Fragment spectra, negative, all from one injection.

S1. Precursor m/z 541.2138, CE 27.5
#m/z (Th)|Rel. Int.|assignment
199.0977|100|C10H15O4-
155.1079|94|C9H15O2-
379.1608|20|C16H27O10-
59.0138|16|C2H3O2-
137.0972|15|C9H13O-
361.1507|15|C16H25O9-
89.0245|12|C3H5O3-
71.0139|11|C3H3O2-
113.0247|5|C5H5O3-
101.0245|5|C4H5O3-
Call: Likely formula C22H38O15 ([M-H]-, ion C22H37O15-). Confidence 0.99.

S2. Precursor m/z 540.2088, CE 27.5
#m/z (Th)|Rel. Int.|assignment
164.0717|100|C9H10NO2-
147.0453|44|C9H7O2-
165.0558|38|C9H9O3-
150.0325|17|C8H6O3-•
195.0665|13|C10H11O4-
72.0091|13|C2H2NO2-
327.1088|11|C15H19O8-
149.0243|8|C8H5O3-
164.0483|6|
Call: Level 4: C25H34NO12-.

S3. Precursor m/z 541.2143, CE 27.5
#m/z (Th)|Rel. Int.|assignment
379.1611|100|C16H27O10-
199.0977|81|C10H15O4-
155.1079|80|C9H15O2-
59.0138|49|C2H3O2-
89.0245|39|C3H5O3-
71.0139|29|C3H3O2-
101.0246|15|C4H5O3-
119.0351|14|C4H7O4-
113.0246|14|C5H5O3-
179.0561|9|C6H11O6-
Call: Likely formula C22H38O15 ([M-H]-, ion C22H37O15-). Confidence 0.98.

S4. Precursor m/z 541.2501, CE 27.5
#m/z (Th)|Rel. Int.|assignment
349.1867|100|C16H29O8-
59.0138|60|C2H3O2-
89.0245|49|C3H5O3-
71.0138|40|C3H3O2-
481.2291|34|C21H37O12- loss of C2H4O2
101.0245|32|C4H5O3-
131.0351|17|C5H7O4-
113.0246|16|C5H5O3-
149.0456|15|C5H9O5-
161.0455|14|C6H9O5-
Call: Ion formula C23H41O14-; adduct and structure open. Confidence 1.00.

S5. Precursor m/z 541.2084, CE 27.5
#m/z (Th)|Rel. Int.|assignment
541.2081|100|C29H33O10- precursor
439.1768|22|C25H27O7-
465.1549|15|C26H25O8- loss of C3H8O2
365.1394|12|C22H21O5-
73.0295|11|C3H5O2-
483.1662|11|C26H27O9- loss of C3H6O
215.0713|8|C13H11O3-
421.1654|8|C25H25O6-
69.0437|7|
109.0660|5|C7H9O-
Call: Likely formula C29H34O10 ([M-H]-, ion C29H33O10-). Confidence 0.88.

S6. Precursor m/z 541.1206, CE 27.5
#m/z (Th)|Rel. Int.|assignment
88.9881|100|C2HO4-
60.9931|15|CHO3-
Call: Tentative composition C23H25O15-. Confidence 0.51.

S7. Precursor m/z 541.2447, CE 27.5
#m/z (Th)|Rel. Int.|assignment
343.1553|100|C20H23O5-
113.0246|88|C5H5O3-
140.0119|43|C6H4O4-•
125.0248|30|C6H5O3-
69.0346|28|C4H5O-
409.2024|27|C25H29O5-
328.1327|23|C19H20O5-•
427.2110|18|
112.0167|18|C5H4O3-•
497.2516|16|
Call: Tentative composition C30H37O9-. Confidence 0.81.

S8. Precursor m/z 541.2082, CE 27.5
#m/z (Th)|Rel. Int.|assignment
497.2185|100|C28H33O8- loss of CO2
541.2096|94|C29H33O10- precursor
423.1814|38|C25H27O6-
137.0611|34|C8H9O2-
479.2079|29|C28H31O7- loss of CH2O3
73.0295|20|C3H5O2-
255.1030|16|C16H15O3-
59.0139|15|C2H3O2-
99.0452|13|C5H7O2-
257.1187|12|C16H17O3-
Call: Ion formula C29H33O10-; adduct and structure open. Confidence 0.91.

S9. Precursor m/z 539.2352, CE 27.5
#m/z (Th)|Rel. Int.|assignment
185.1183|100|C10H17O3-
59.0138|81|C2H3O2-
89.0245|81|C3H5O3-
71.0138|57|C3H3O2-
101.0244|28|C4H5O3-
131.0350|25|C5H7O4-
149.0458|20|C5H9O5-
125.0246|18|C6H5O3-
57.0345|18|C3H5O-
293.0887|16|C11H17O9-
Call: Likely formula C21H36O12 ([M+CH3COO]-, ion C23H39O14-). Confidence 0.78.

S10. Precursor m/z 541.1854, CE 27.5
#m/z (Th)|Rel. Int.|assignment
343.1553|100|C20H23O5-
113.0247|24|C5H5O3-
328.1316|14|C19H20O5-•
125.0246|14|C6H5O3-
59.0138|13|C2H3O2-
140.0116|11|C6H4O4-•
69.0346|10|C4H5O-
71.0138|7|C3H3O2-
427.2122|7|C25H31O6-
409.2026|7|C25H29O5-
Call: Likely formula C26H34O10 ([M+Cl]-, ion C26H34ClO10-). Confidence 0.97.

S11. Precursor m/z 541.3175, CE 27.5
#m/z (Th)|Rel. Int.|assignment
59.0138|100|C2H3O2-
481.2963|18|C30H41O5- loss of C2H4O2
Call: Ion formula C32H45O7-; adduct and structure open. Confidence 1.00.

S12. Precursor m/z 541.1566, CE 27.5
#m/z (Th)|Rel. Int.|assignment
367.1035|100|C17H19O9-
93.0347|14|C6H5O-
134.0374|11|C8H6O2-•
541.1564|11|C24H29O14- precursor
191.0563|10|C7H11O6-
173.0458|9|C7H9O5-
323.1139|7|C16H19O7-
193.0504|6|C10H9O4-
368.1063|6|
111.0454|4|C6H7O2-
Call: Tentative composition C24H29O14-. Confidence 0.84.

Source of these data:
Study organism: Schisandra chinensis
MS platform: Q Exactive
Dataset: Reference metabolome of Schisandra chinensis, several tissues, redundant spectra removed
